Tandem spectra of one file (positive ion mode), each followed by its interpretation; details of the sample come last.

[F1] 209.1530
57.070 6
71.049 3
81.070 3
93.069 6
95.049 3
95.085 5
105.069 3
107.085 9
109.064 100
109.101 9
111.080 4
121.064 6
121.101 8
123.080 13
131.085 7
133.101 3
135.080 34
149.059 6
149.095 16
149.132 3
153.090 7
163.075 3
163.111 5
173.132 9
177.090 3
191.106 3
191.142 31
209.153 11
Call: Likely formula C13H20O2 ([M+H]+, ion C13H21O2+). Estimated probability 0.83. RT 7.1 min.
Peaks: 57.070: C4H9+ (C9H12O2 lost) | 93.069: C7H9+ (C6H12O2 lost) | 95.085: C7H11+ (C6H10O2 lost) | 107.085: C8H11+ (C5H10O2 lost) | 109.064: C7H9O+ (C6H12O lost) | 109.101: C8H13+ (C5H8O2 lost) | 111.080: C7H11O+ (C6H10O lost) | 121.064: C8H9O+ (C5H12O lost) | 121.101: C9H13+ (C4H8O2 lost) | 123.080: C8H11O+ (C5H10O lost) | 131.085: C10H11+ (C3H10O2 lost) | 135.080: C9H11O+ (C4H10O lost) | 149.095: C10H13O+ (C3H8O lost) | 153.090: C9H13O2+ (C4H8 lost) | 163.111: C11H15O+ (C2H6O lost) | 173.132: C13H17+ (2 H2O lost) | 191.142: C13H19O+ (H2O lost) | 209.153: C13H21O2+ precursor

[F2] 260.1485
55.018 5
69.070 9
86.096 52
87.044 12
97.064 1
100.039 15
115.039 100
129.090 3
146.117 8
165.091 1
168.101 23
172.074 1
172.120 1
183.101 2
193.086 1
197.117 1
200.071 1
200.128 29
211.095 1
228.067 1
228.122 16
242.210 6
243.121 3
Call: Composition C12H22NO5+; not identified further. Estimated probability 1.00. RT 6.9 min.
Peaks: 55.018: C3H3O+ | 69.070: C5H9+ (C7H13NO5 lost) | 86.096: C5H12N+ (C7H10O5 lost) | 87.044: C4H7O2+ (C8H15NO3 lost) | 100.039: C4H6NO2+ (C8H16O3 lost) | 115.039: C5H7O3+ (C7H15NO2 lost) | 146.117: C7H16NO2+ (C5H6O3 lost) | 168.101: C9H14NO2+ (C3H8O3 lost) | 200.128: C10H18NO3+ (C2H4O2 lost) | 228.122: C11H18NO4+ (CH4O lost)

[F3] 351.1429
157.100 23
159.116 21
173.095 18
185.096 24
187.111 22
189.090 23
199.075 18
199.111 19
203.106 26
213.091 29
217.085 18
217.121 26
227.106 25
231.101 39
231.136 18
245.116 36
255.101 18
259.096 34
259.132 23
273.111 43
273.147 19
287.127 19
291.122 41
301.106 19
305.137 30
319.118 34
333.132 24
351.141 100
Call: Likely formula C18H22O7 ([M+H]+, ion C18H23O7+). Estimated probability 0.90. RT 6.9 min.
Peaks: 157.100: C12H13+ (C6H10O7 lost) | 159.116: C12H15+ (C6H8O7 lost) | 173.095: C12H13O+ (C6H10O6 lost) | 185.096: C13H13O+ (C5H10O6 lost) | 187.111: C13H15O+ (C5H8O6 lost) | 189.090: C12H13O2+ (C6H10O5 lost) | 199.075: C13H11O2+ (C5H12O5 lost) | 199.111: C14H15O+ (C4H8O6 lost) | 203.106: C13H15O2+ (C5H8O5 lost) | 213.091: C14H13O2+ (C4H10O5 lost) | 217.085: C13H13O3+ (C5H10O4 lost) | 217.121: C14H17O2+ (C4H6O5 lost) | 227.106: C15H15O2+ (C3H8O5 lost) | 231.101: C14H15O3+ (C4H8O4 lost) | 231.136: C15H19O2+ (C3H4O5 lost) | 245.116: C15H17O3+ (C3H6O4 lost) | 255.101: C16H15O3+ (C2H8O4 lost) | 259.096: C15H15O4+ (C3H8O3 lost) | 259.132: C16H19O3+ (C2H4O4 lost) | 273.111: C16H17O4+ (C2H6O3 lost) | 273.147: C17H21O3+ (CH2O4 lost) | 287.127: C17H19O4+ (CH2O2 + H2O lost) | 291.122: C16H19O5+ (C2H4O2 lost) | 301.106: C17H17O5+ (CH6O2 lost) | 305.137: C17H21O5+ (CH2O2 lost) | 319.118: C17H19O6+ (CH4O lost) | 333.132: C18H21O6+ (H2O lost) | 351.141: C18H23O7+ precursor

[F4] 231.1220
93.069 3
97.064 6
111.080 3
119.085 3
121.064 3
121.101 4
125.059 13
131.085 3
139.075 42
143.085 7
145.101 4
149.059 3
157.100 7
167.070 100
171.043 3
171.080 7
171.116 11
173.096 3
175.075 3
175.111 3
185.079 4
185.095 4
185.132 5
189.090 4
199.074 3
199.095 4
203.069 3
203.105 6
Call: Likely formula C11H18O5 ([M+H]+, ion C11H19O5+). Estimated probability 0.93. RT 6.9 min.
Peaks: 97.064: C6H9O+ (C5H10O4 lost) | 121.101: C9H13+ (C2H6O5 lost) | 125.059: C7H9O2+ (C4H10O3 lost) | 139.075: C8H11O2+ (C3H8O3 lost) | 167.070: C9H11O3+ (C2H8O2 lost) | 185.079: C9H13O4+ (C2H6O lost)

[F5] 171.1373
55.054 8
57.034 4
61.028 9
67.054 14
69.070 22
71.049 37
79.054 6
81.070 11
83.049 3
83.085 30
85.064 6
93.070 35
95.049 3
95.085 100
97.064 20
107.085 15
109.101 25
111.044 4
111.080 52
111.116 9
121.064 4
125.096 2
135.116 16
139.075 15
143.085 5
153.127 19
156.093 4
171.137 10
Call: Composition C10H19O2+; not identified further. Estimated probability 1.00. RT 7.2 min.
Peaks: 55.054: C4H7+ (C6H12O2 lost) | 61.028: C2H5O2+ (C8H14 lost) | 67.054: C5H7+ (C5H12O2 lost) | 69.070: C5H9+ (C5H10O2 lost) | 71.049: C4H7O+ (C6H12O lost) | 79.054: C6H7+ (C4H12O2 lost) | 81.070: C6H9+ (C4H10O2 lost) | 83.085: C6H11+ (C4H8O2 lost) | 85.064: C5H9O+ (C5H10O lost) | 93.070: C7H9+ (C3H10O2 lost) | 95.085: C7H11+ (C3H8O2 lost) | 97.064: C6H9O+ (C4H10O lost) | 107.085: C8H11+ (C2H8O2 lost) | 109.101: C8H13+ (C2H6O2 lost) | 111.080: C7H11O+ (C3H8O lost) | 111.116: C8H15+ (C2H4O2 lost) | 135.116: C10H15+ (2 H2O lost) | 153.127: C10H17O+ (H2O lost) | 171.137: C10H19O2+ precursor

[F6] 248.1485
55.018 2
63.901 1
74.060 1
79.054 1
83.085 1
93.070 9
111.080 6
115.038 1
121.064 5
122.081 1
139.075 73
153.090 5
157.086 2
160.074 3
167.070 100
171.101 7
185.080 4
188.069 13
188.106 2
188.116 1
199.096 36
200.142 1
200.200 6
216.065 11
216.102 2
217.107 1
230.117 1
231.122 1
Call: Likely formula C11H18O5 ([M+NH4]+, ion C11H22NO5+). Likely class: Keto acids and derivatives. Estimated probability 0.98. RT 7.0 min.
Peaks: 93.070: C7H9+ (C4H13NO5 lost) | 111.080: C7H11O+ (C4H11NO4 lost) | 121.064: C8H9O+ (C3H13NO4 lost) | 139.075: C8H11O2+ (C3H11NO3 lost) | 153.090: C9H13O2+ (C2H9NO3 lost) | 167.070: C9H11O3+ (C2H11NO2 lost) | 171.101: C9H15O3+ (C2H7NO2 lost) | 199.096: C10H15O4+ (CH7NO lost)

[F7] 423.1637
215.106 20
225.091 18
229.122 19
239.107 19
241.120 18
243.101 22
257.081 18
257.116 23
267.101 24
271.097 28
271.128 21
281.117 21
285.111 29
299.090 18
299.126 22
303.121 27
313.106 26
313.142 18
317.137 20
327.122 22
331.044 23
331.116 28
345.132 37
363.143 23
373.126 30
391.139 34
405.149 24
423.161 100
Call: Unknown. RT 7.0 min.

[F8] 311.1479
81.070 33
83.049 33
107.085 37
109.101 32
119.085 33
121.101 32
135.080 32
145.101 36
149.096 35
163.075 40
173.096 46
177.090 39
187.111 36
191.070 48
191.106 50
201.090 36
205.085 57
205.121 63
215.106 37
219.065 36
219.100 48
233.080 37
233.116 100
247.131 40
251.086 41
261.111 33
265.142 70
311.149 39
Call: Likely formula C16H22O6 ([M+H]+, ion C16H23O6+). Estimated probability 0.93. RT 7.0 min.
Peaks: 81.070: C6H9+ | 83.049: C5H7O+ | 107.085: C8H11+ | 109.101: C8H13+ | 119.085: C9H11+ (C7H12O6 lost) | 121.101: C9H13+ (C7H10O6 lost) | 135.080: C9H11O+ (C7H12O5 lost) | 145.101: C11H13+ (C5H10O6 lost) | 149.096: C10H13O+ (C6H10O5 lost) | 163.075: C10H11O2+ (C6H12O4 lost) | 173.096: C12H13O+ (C4H10O5 lost) | 177.090: C11H13O2+ (C5H10O4 lost) | 187.111: C13H15O+ (C3H8O5 lost) | 191.070: C11H11O3+ (C5H12O3 lost) | 191.106: C12H15O2+ (C4H8O4 lost) | 201.090: C13H13O2+ (C3H10O4 lost) | 205.085: C12H13O3+ (C4H10O3 lost) | 205.121: C13H17O2+ (C3H6O4 lost) | 215.106: C14H15O2+ (C2H8O4 lost) | 219.100: C13H15O3+ (C3H8O3 lost) | 233.080: C13H13O4+ (C3H10O2 lost) | 233.116: C14H17O3+ (C2H6O3 lost) | 261.111: C15H17O4+ (CH6O2 lost) | 265.142: C15H21O4+ (CH2O2 lost) | 311.149: C16H23O6+ precursor

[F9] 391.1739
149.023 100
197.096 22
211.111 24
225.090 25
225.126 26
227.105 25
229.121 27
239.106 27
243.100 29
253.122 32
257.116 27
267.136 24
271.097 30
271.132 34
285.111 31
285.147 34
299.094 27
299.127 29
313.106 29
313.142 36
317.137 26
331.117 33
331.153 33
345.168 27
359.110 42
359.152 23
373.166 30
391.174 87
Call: Likely formula C21H26O7 ([M+H]+, ion C21H27O7+). Estimated probability 0.92. RT 7.1 min.
Peaks: 149.023: C8H5O3+ | 197.096: C14H13O+ (C7H14O6 lost) | 211.111: C15H15O+ (C6H12O6 lost) | 225.090: C15H13O2+ (C6H14O5 lost) | 225.126: C16H17O+ (C5H10O6 lost) | 227.105: C15H15O2+ (C6H12O5 lost) | 229.121: C15H17O2+ (C6H10O5 lost) | 239.106: C16H15O2+ (C5H12O5 lost) | 253.122: C17H17O2+ (C4H10O5 lost) | 267.136: C18H19O2+ (C3H8O5 lost) | 271.097: C16H15O4+ (C5H12O3 lost) | 271.132: C17H19O3+ (C4H8O4 lost) | 285.111: C17H17O4+ (C4H10O3 lost) | 285.147: C18H21O3+ (C3H6O4 lost) | 299.127: C18H19O4+ (C3H8O3 lost) | 313.106: C18H17O5+ (C3H10O2 lost) | 313.142: C19H21O4+ (C2H6O3 lost) | 317.137: C18H21O5+ (C3H6O2 lost) | 331.117: C18H19O6+ (C3H8O lost) | 331.153: C19H23O5+ (C2H4O2 lost) | 345.168: C20H25O5+ (CH2O2 lost) | 391.174: C21H27O7+ precursor
Possible structures for C21H26O7 [M+H]+ (probability): C=C1CC23CC1(O)CCC2C12C=COC(O1)C(C)(C(=O)OC)C2C3C(=O)OC: 7% | Salvinorin B, COC(=O)C1CC(O)C(=O)C2C1(C)CCC1C(=O)OC(c3ccoc3)CC12C: 5% | COC1=CC(O)C2CC3OC(=O)CC4C(C)=C(OC)C(=O)C(C2(C)C1=O)C34C: 4% | none of these: 84%

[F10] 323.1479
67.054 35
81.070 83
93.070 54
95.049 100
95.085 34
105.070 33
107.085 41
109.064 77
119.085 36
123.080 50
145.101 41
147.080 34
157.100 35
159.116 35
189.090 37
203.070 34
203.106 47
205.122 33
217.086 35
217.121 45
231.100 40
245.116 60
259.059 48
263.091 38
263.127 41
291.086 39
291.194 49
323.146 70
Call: Composition C17H23O6+; not identified further. Estimated probability 1.00. RT 7.1 min.
Peaks: 67.054: C5H7+ | 81.070: C6H9+ | 93.070: C7H9+ | 95.049: C6H7O+ | 95.085: C7H11+ | 105.070: C8H9+ | 107.085: C8H11+ | 109.064: C7H9O+ | 119.085: C9H11+ | 123.080: C8H11O+ | 145.101: C11H13+ (C6H10O6 lost) | 147.080: C10H11O+ (C7H12O5 lost) | 157.100: C12H13+ (C5H10O6 lost) | 159.116: C12H15+ (C5H8O6 lost) | 189.090: C12H13O2+ (C5H10O4 lost) | 203.070: C12H11O3+ (C5H12O3 lost) | 203.106: C13H15O2+ (C4H8O4 lost) | 205.122: C13H17O2+ (C4H6O4 lost) | 217.086: C13H13O3+ (C4H10O3 lost) | 217.121: C14H17O2+ (C3H6O4 lost) | 231.100: C14H15O3+ (C3H8O3 lost) | 245.116: C15H17O3+ (C2H6O3 lost) | 263.091: C14H15O5+ (C3H8O lost) | 263.127: C15H19O4+ (C2H4O2 lost) | 323.146: C17H23O6+ precursor

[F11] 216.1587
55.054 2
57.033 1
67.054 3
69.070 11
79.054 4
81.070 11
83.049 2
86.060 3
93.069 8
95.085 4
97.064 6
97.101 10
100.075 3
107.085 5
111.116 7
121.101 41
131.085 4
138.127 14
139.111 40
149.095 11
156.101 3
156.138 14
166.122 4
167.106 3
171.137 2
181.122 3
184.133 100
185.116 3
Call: Likely formula C11H21NO3 ([M+H]+, ion C11H22NO3+). Likely class: Fatty Acyls. Estimated probability 1.00. RT 7.2 min.
Peaks: 69.070: C5H9+ (C6H13NO3 lost) | 81.070: C6H9+ (C5H13NO3 lost) | 93.069: C7H9+ (C4H13NO3 lost) | 95.085: C7H11+ (C4H11NO3 lost) | 97.064: C6H9O+ (C5H13NO2 lost) | 97.101: C7H13+ (C4H9NO3 lost) | 107.085: C8H11+ (C3H11NO3 lost) | 111.116: C8H15+ (C3H7NO3 lost) | 121.101: C9H13+ (C2H9NO3 lost) | 138.127: C9H16N+ (C2H6O3 lost) | 139.111: C9H15O+ (C2H7NO2 lost) | 149.095: C10H13O+ (CH9NO2 lost) | 156.138: C9H18NO+ (C2H4O2 lost) | 166.122: C10H16NO+ (CH6O2 lost) | 184.133: C10H18NO2+ (CH4O lost)

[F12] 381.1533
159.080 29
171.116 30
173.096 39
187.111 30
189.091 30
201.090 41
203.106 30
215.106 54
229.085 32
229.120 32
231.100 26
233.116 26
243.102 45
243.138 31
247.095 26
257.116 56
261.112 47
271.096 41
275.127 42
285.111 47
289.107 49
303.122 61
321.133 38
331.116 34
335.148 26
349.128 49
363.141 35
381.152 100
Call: Likely formula C19H24O8 ([M+H]+, ion C19H25O8+). Estimated probability 0.88. RT 6.9 min.
Peaks: 159.080: C11H11O+ | 171.116: C13H15+ | 173.096: C12H13O+ | 187.111: C13H15O+ (C6H10O7 lost) | 189.091: C12H13O2+ (C7H12O6 lost) | 201.090: C13H13O2+ (C6H12O6 lost) | 203.106: C13H15O2+ (C6H10O6 lost) | 215.106: C14H15O2+ (C5H10O6 lost) | 229.085: C14H13O3+ (C5H12O5 lost) | 231.100: C14H15O3+ (C5H10O5 lost) | 233.116: C14H17O3+ (C5H8O5 lost) | 243.102: C15H15O3+ (C4H10O5 lost) | 243.138: C16H19O2+ (C3H6O6 lost) | 257.116: C16H17O3+ (C3H8O5 lost) | 261.112: C15H17O4+ (C4H8O4 lost) | 271.096: C16H15O4+ (C3H10O4 lost) | 275.127: C16H19O4+ (C3H6O4 lost) | 285.111: C17H17O4+ (C2H8O4 lost) | 289.107: C16H17O5+ (C3H8O3 lost) | 303.122: C17H19O5+ (C2H6O3 lost) | 321.133: C17H21O6+ (C2H4O2 lost) | 331.116: C18H19O6+ (CH6O2 lost) | 335.148: C18H23O6+ (CH2O2 lost) | 349.128: C18H21O7+ (CH4O lost) | 381.152: C19H25O8+ precursor

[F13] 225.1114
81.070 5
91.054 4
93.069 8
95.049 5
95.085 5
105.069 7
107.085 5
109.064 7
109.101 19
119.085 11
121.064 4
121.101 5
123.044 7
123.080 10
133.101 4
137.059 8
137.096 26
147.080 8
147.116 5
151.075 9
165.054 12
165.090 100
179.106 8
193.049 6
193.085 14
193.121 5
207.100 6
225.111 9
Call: Likely formula C12H16O4 ([M+H]+, ion C12H17O4+). Estimated probability 0.91. RT 7.1 min.
Peaks: 81.070: C6H9+ (C6H8O4 lost) | 91.054: C7H7+ (C5H10O4 lost) | 93.069: C7H9+ (C5H8O4 lost) | 95.049: C6H7O+ (C6H10O3 lost) | 95.085: C7H11+ (C5H6O4 lost) | 105.069: C8H9+ (C4H8O4 lost) | 107.085: C8H11+ (C4H6O4 lost) | 109.064: C7H9O+ (C5H8O3 lost) | 109.101: C8H13+ (C4H4O4 lost) | 119.085: C9H11+ (C3H6O4 lost) | 121.064: C8H9O+ (C4H8O3 lost) | 121.101: C9H13+ (C3H4O4 lost) | 123.044: C7H7O2+ (C5H10O2 lost) | 123.080: C8H11O+ (C4H6O3 lost) | 133.101: C10H13+ (C2H4O4 lost) | 137.059: C8H9O2+ (C4H8O2 lost) | 137.096: C9H13O+ (C3H4O3 lost) | 147.080: C10H11O+ (C2H6O3 lost) | 147.116: C11H15+ (CH2O4 lost) | 151.075: C9H11O2+ (C3H6O2 lost) | 165.054: C9H9O3+ (C3H8O lost) | 165.090: C10H13O2+ (C2H4O2 lost) | 179.106: C11H15O2+ (CH2O2 lost) | 193.085: C11H13O3+ (CH4O lost) | 207.100: C12H15O3+ (H2O lost) | 225.111: C12H17O4+ precursor
Possible structures for C12H16O4 [M+H]+ (probability): COC(=O)C12CCC(C)(C(=O)C1=O)C2(C)C: 25% | CC(=O)OC1CC2C(=O)C(=O)C1(C)C2(C)C: 25% | methyl 5-methyl-2,6-dioxobicyclo[3.3.1]nonane-1-carboxylate, COC(=O)C12CCC(=O)C(C)(CCC1=O)C2: 12% | C=C(C)C1(C(=O)OC)CCC(=O)C(C)C1=O: 9% | none of these: 29%

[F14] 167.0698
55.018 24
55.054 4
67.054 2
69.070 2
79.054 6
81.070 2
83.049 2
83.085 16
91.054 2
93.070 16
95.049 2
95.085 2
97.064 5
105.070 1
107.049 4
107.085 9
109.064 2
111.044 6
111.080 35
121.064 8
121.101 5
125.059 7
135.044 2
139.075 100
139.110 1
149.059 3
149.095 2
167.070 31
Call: Composition C9H11O3+; not identified further. Estimated probability 1.00. RT 7.0 min.
Peaks: 55.018: C3H3O+ (C6H8O2 lost) | 55.054: C4H7+ (C5H4O3 lost) | 79.054: C6H7+ (C3H4O3 lost) | 83.085: C6H11+ (C3O3 lost) | 93.070: C7H9+ (C2H2O3 lost) | 97.064: C6H9O+ (C3H2O2 lost) | 107.049: C7H7O+ (C2H4O2 lost) | 111.044: C6H7O2+ (C3H4O lost) | 111.080: C7H11O+ (C2O2 lost) | 121.064: C8H9O+ (CH2O2 lost) | 125.059: C7H9O2+ (C2H2O lost) | 139.075: C8H11O2+ (CO lost) | 167.070: C9H11O3+ precursor

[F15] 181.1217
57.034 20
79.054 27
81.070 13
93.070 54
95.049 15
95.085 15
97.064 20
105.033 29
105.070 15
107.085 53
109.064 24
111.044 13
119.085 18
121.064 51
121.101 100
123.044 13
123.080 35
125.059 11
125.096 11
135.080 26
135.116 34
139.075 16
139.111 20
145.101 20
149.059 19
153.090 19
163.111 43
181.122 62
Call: Composition C11H17O2+; not identified further. Estimated probability 1.00. RT 6.9 min.
Peaks: 57.034: C3H5O+ (C8H12O lost) | 79.054: C6H7+ (C5H10O2 lost) | 81.070: C6H9+ (C5H8O2 lost) | 93.070: C7H9+ (C4H8O2 lost) | 95.049: C6H7O+ (C5H10O lost) | 95.085: C7H11+ (C4H6O2 lost) | 97.064: C6H9O+ (C5H8O lost) | 105.070: C8H9+ (C3H8O2 lost) | 107.085: C8H11+ (C3H6O2 lost) | 109.064: C7H9O+ (C4H8O lost) | 111.044: C6H7O2+ (C5H10 lost) | 119.085: C9H11+ (C2H6O2 lost) | 121.064: C8H9O+ (C3H8O lost) | 121.101: C9H13+ (C2H4O2 lost) | 123.044: C7H7O2+ (C4H10 lost) | 123.080: C8H11O+ (C3H6O lost) | 125.059: C7H9O2+ (C4H8 lost) | 125.096: C8H13O+ (C3H4O lost) | 135.080: C9H11O+ (C2H6O lost) | 135.116: C10H15+ (CH2O2 lost) | 139.075: C8H11O2+ (C3H6 lost) | 139.111: C9H15O+ (C2H2O lost) | 145.101: C11H13+ (2 H2O lost) | 153.090: C9H13O2+ (C2H4 lost) | 163.111: C11H15O+ (H2O lost) | 181.122: C11H17O2+ precursor

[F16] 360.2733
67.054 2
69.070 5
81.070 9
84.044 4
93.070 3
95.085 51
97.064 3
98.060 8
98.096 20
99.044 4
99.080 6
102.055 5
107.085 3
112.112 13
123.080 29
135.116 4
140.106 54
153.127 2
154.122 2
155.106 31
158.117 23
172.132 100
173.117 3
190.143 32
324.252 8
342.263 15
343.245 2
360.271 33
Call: Composition C19H38NO5+; not identified further. Estimated probability 1.00. RT 6.9 min.
Peaks: 69.070: C5H9+ | 81.070: C6H9+ | 84.044: C4H6NO+ | 95.085: C7H11+ | 98.060: C5H8NO+ | 98.096: C6H12N+ | 99.080: C6H11O+ | 102.055: C4H8NO2+ | 112.112: C7H14N+ | 123.080: C8H11O+ | 140.106: C8H14NO+ | 155.106: C9H15O2+ | 158.117: C8H16NO2+ | 172.132: C9H18NO2+ (C10H20O3 lost) | 190.143: C9H20NO3+ (C10H18O2 lost) | 324.252: C19H34NO3+ (2 H2O lost) | 342.263: C19H36NO4+ (H2O lost) | 360.271: C19H38NO5+ precursor

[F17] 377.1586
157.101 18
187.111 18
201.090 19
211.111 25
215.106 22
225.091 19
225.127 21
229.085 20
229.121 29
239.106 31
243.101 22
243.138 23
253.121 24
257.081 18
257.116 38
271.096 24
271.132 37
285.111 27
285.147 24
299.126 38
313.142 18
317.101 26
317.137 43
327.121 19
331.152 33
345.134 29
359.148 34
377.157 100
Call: Composition C20H25O7+; not identified further. Estimated probability 1.00. RT 7.0 min.
Peaks: 157.101: C12H13+ | 187.111: C13H15O+ (C7H10O6 lost) | 201.090: C13H13O2+ (C7H12O5 lost) | 211.111: C15H15O+ (C5H10O6 lost) | 215.106: C14H15O2+ (C6H10O5 lost) | 225.091: C15H13O2+ (C5H12O5 lost) | 225.127: C16H17O+ (C4H8O6 lost) | 229.085: C14H13O3+ (C6H12O4 lost) | 229.121: C15H17O2+ (C5H8O5 lost) | 239.106: C16H15O2+ (C4H10O5 lost) | 243.101: C15H15O3+ (C5H10O4 lost) | 243.138: C16H19O2+ (C4H6O5 lost) | 253.121: C17H17O2+ (C3H8O5 lost) | 257.081: C15H13O4+ (C5H12O3 lost) | 257.116: C16H17O3+ (C4H8O4 lost) | 271.096: C16H15O4+ (C4H10O3 lost) | 271.132: C17H19O3+ (C3H6O4 lost) | 285.111: C17H17O4+ (C3H8O3 lost) | 285.147: C18H21O3+ (C2H4O4 lost) | 299.126: C18H19O4+ (C2H6O3 lost) | 313.142: C19H21O4+ (CH2O2 + H2O lost) | 317.101: C17H17O6+ (C3H8O lost) | 317.137: C18H21O5+ (C2H4O2 lost) | 327.121: C19H19O5+ (CH6O2 lost) | 331.152: C19H23O5+ (CH2O2 lost) | 345.134: C19H21O6+ (CH4O lost) | 359.148: C20H23O6+ (H2O lost) | 377.157: C20H25O7+ precursor

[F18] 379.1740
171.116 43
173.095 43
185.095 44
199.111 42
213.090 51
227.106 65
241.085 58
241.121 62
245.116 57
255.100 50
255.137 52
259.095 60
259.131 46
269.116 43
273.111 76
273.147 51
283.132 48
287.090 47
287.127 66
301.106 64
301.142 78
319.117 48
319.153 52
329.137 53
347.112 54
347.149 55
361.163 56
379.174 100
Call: Likely formula C20H26O7 ([M+H]+, ion C20H27O7+). Estimated probability 0.87. RT 7.1 min.
Peaks: 171.116: C13H15+ | 173.095: C12H13O+ | 185.095: C13H13O+ (C7H14O6 lost) | 199.111: C14H15O+ (C6H12O6 lost) | 213.090: C14H13O2+ (C6H14O5 lost) | 227.106: C15H15O2+ (C5H12O5 lost) | 241.121: C16H17O2+ (C4H10O5 lost) | 245.116: C15H17O3+ (C5H10O4 lost) | 255.137: C17H19O2+ (C3H8O5 lost) | 259.095: C15H15O4+ (C5H12O3 lost) | 269.116: C17H17O3+ (C3H10O4 lost) | 273.111: C16H17O4+ (C4H10O3 lost) | 273.147: C17H21O3+ (C3H6O4 lost) | 283.132: C18H19O3+ (C2H8O4 lost) | 287.127: C17H19O4+ (C3H8O3 lost) | 301.106: C17H17O5+ (C3H10O2 lost) | 301.142: C18H21O4+ (C2H6O3 lost) | 319.117: C17H19O6+ (C3H8O lost) | 319.153: C18H23O5+ (C2H4O2 lost) | 329.137: C19H21O5+ (CH6O2 lost) | 361.163: C20H25O6+ (H2O lost) | 379.174: C20H27O7+ precursor

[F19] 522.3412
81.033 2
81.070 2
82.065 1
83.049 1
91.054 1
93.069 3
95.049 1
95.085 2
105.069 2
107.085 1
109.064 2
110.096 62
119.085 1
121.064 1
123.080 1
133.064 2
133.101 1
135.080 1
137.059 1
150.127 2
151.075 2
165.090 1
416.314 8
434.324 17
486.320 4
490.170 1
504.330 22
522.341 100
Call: Composition C29H48NO7+; not identified further. Estimated probability 0.99. RT 7.1 min.
Peaks: 93.069: C7H9+ | 109.064: C7H9O+ | 110.096: C7H12N+ | 416.314: C26H42NO3+ (C3H6O4 lost) | 434.324: C26H44NO4+ (C3H4O3 lost) | 486.320: C29H44NO5+ (2 H2O lost) | 504.330: C29H46NO6+ (H2O lost) | 522.341: C29H48NO7+ precursor

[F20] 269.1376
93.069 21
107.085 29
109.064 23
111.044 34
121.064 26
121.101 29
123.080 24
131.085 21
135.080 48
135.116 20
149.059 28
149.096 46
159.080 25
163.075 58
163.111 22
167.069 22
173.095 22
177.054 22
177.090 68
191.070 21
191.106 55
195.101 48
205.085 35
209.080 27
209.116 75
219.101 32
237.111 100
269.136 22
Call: Composition C14H21O5+; not identified further. Estimated probability 1.00. RT 7.2 min.
Peaks: 93.069: C7H9+ (C7H12O5 lost) | 107.085: C8H11+ (C6H10O5 lost) | 109.064: C7H9O+ (C7H12O4 lost) | 111.044: C6H7O2+ (C8H14O3 lost) | 121.064: C8H9O+ (C6H12O4 lost) | 121.101: C9H13+ (C5H8O5 lost) | 123.080: C8H11O+ (C6H10O4 lost) | 131.085: C10H11+ (C4H10O5 lost) | 135.080: C9H11O+ (C5H10O4 lost) | 135.116: C10H15+ (C4H6O5 lost) | 149.059: C9H9O2+ (C5H12O3 lost) | 149.096: C10H13O+ (C4H8O4 lost) | 159.080: C11H11O+ (C3H10O4 lost) | 163.075: C10H11O2+ (C4H10O3 lost) | 163.111: C11H15O+ (C3H6O4 lost) | 167.069: C9H11O3+ (C5H10O2 lost) | 173.095: C12H13O+ (C2H8O4 lost) | 177.090: C11H13O2+ (C3H8O3 lost) | 191.070: C11H11O3+ (C3H10O2 lost) | 191.106: C12H15O2+ (C2H6O3 lost) | 195.101: C11H15O3+ (C3H6O2 lost) | 205.085: C12H13O3+ (C2H8O2 lost) | 209.080: C11H13O4+ (C3H8O lost) | 209.116: C12H17O3+ (C2H4O2 lost) | 219.101: C13H15O3+ (CH6O2 lost) | 237.111: C13H17O4+ (CH4O lost) | 269.136: C14H21O5+ precursor

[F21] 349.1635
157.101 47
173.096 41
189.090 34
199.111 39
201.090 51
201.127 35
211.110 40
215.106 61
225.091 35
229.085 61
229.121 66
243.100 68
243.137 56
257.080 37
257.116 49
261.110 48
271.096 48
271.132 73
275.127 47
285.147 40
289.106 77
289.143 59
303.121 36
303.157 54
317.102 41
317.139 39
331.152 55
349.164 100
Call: Likely formula C19H24O6 ([M+H]+, ion C19H25O6+). Estimated probability 0.70. RT 7.2 min.
Peaks: 157.101: C12H13+ (C7H12O6 lost) | 173.096: C12H13O+ (C7H12O5 lost) | 189.090: C12H13O2+ (C7H12O4 lost) | 199.111: C14H15O+ (C5H10O5 lost) | 201.090: C13H13O2+ (C6H12O4 lost) | 201.127: C14H17O+ (C5H8O5 lost) | 211.110: C15H15O+ (C4H10O5 lost) | 215.106: C14H15O2+ (C5H10O4 lost) | 229.085: C14H13O3+ (C5H12O3 lost) | 229.121: C15H17O2+ (C4H8O4 lost) | 243.100: C15H15O3+ (C4H10O3 lost) | 243.137: C16H19O2+ (C3H6O4 lost) | 257.116: C16H17O3+ (C3H8O3 lost) | 271.096: C16H15O4+ (C3H10O2 lost) | 271.132: C17H19O3+ (C2H6O3 lost) | 275.127: C16H19O4+ (C3H6O2 lost) | 285.147: C18H21O3+ (CH2O2 + H2O lost) | 289.106: C16H17O5+ (C3H8O lost) | 289.143: C17H21O4+ (C2H4O2 lost) | 303.121: C17H19O5+ (C2H6O lost) | 303.157: C18H23O4+ (CH2O2 lost) | 317.139: C18H21O5+ (CH4O lost) | 331.152: C19H23O5+ (H2O lost) | 349.164: C19H25O6+ precursor

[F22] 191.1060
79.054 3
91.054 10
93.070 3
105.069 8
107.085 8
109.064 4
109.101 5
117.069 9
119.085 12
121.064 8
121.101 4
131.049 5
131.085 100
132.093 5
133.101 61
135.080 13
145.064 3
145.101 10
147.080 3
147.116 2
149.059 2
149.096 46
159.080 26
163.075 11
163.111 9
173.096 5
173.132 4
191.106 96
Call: Composition C12H15O2+; not identified further. Estimated probability 1.00. RT 7.1 min.
Peaks: 91.054: C7H7+ (C5H8O2 lost) | 105.069: C8H9+ (C4H6O2 lost) | 107.085: C8H11+ (C4H4O2 lost) | 109.064: C7H9O+ (C5H6O lost) | 109.101: C8H13+ (C4H2O2 lost) | 117.069: C9H9+ (C3H6O2 lost) | 119.085: C9H11+ (C3H4O2 lost) | 121.064: C8H9O+ (C4H6O lost) | 131.049: C9H7O+ (C3H8O lost) | 131.085: C10H11+ (C2H4O2 lost) | 133.101: C10H13+ (C2H2O2 lost) | 135.080: C9H11O+ (C3H4O lost) | 145.101: C11H13+ (CH2O2 lost) | 149.096: C10H13O+ (C2H2O lost) | 159.080: C11H11O+ (CH4O lost) | 163.075: C10H11O2+ (C2H4 lost) | 163.111: C11H15O+ (CO lost) | 173.096: C12H13O+ (H2O lost) | 191.106: C12H15O2+ precursor

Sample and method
Source given for the study: environmental samples
Preparation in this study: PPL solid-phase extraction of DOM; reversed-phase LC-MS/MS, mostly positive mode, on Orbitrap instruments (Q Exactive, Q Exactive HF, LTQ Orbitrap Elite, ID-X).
Method: laboratory 16
Material: algae extract 45% in marine DOM
Extract: PPL solid-phase extraction
Study: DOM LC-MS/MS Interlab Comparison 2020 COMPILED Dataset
